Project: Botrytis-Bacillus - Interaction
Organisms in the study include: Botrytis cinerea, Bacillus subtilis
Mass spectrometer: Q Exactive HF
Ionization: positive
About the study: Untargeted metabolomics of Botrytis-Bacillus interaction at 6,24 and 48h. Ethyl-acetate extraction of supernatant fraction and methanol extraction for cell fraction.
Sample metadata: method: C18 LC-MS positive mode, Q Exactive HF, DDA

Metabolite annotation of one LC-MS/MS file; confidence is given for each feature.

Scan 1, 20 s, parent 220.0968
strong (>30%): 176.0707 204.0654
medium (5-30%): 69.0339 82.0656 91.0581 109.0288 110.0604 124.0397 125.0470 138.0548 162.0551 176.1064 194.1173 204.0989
The ion is C12H14NO3+.
Fragment ions: 204.0654 C11H10NO3+ (CH4 lost); 176.1064 C11H14NO+ (CO2 lost); 176.0707 C10H10NO2+ (C2H4O lost); 162.0551 C9H8NO2+ (C3H6O lost); 138.0548 C7H8NO2+ (C5H6O lost); 124.0397 C6H6NO2+ (C6H8O lost); 110.0604 C6H8NO+; 109.0288 C6H5O2+; 82.0656 C5H8N+; 69.0339 C4H5O+

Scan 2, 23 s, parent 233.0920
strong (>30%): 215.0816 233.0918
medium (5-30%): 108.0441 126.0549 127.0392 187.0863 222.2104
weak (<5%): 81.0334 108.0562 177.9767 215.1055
C12H13N2O3+; most likely C12H12N2O3 as [M+H]+. No structure assigned.
Ranked candidates for C12H12N2O3 [M+H]+: 4-(4-oxo-3,4-dihydroquinazolin-2-yl)butanoic acid, O=C(O)CCCc1nc2ccccc2c(=O)[nH]1 0.19; not listed 0.81
Fragment ions: 233.0918 C12H13N2O3+ precursor; 215.0816 C12H11N2O2+ (H2O lost); 187.0863 C11H11N2O+ (CH2O2 lost); 127.0392 C6H7O3+; 126.0549 C6H8NO2+; 108.0441 C6H6NO+

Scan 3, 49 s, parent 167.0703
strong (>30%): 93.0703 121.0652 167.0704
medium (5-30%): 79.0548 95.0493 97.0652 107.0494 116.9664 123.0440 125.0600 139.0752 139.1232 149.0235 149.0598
Level 4: C9H11O3+.
Fragment ions: 167.0704 C9H11O3+ precursor; 149.0598 C9H9O2+ (H2O lost); 139.0752 C8H11O2+ (CO lost); 125.0600 C7H9O2+ (C2H2O lost); 123.0440 C7H7O2+ (C2H4O lost); 121.0652 C8H9O+ (CH2O2 lost); 107.0494 C7H7O+ (C2H4O2 lost); 97.0652 C6H9O+ (C3H2O2 lost); 95.0493 C6H7O+ (C3H4O2 lost); 93.0703 C7H9+ (C2H2O3 lost); 79.0548 C6H7+ (C3H4O3 lost)

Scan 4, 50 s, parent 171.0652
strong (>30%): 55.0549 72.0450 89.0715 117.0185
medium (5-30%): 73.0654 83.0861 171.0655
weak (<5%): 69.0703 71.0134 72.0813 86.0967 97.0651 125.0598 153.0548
The ion is C8H11O4+.
Fragment ions: 171.0655 C8H11O4+ precursor; 153.0548 C8H9O3+ (H2O lost); 117.0185 C4H5O4+ (C4H6 lost); 83.0861 C6H11+ (C2O4 lost); 73.0654 C4H9O+ (C4H2O3 lost); 71.0134 C3H3O2+; 55.0549 C4H7+

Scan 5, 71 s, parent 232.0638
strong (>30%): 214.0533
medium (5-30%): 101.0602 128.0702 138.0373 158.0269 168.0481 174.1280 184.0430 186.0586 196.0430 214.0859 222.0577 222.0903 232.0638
C9H14NO4S+; most likely C9H13NO4S as [M+H]+. No structure assigned.
Fragment ions: 232.0638 C9H14NO4S+ precursor; 214.0533 C9H12NO3S+ (H2O lost); 196.0430 C9H10NO2S+ (2 H2O lost); 186.0586 C8H12NO2S+ (CH2O2 lost); 184.0430 C8H10NO2S+ (CH4O2 lost); 168.0481 C8H10NOS+ (CH2O2 + H2O lost); 158.0269 C6H8NO2S+ (C3H6O2 lost); 138.0373 C7H8NS+ (C2H6O4 lost); 128.0702 C6H10NO2+; 101.0602 C5H9O2+
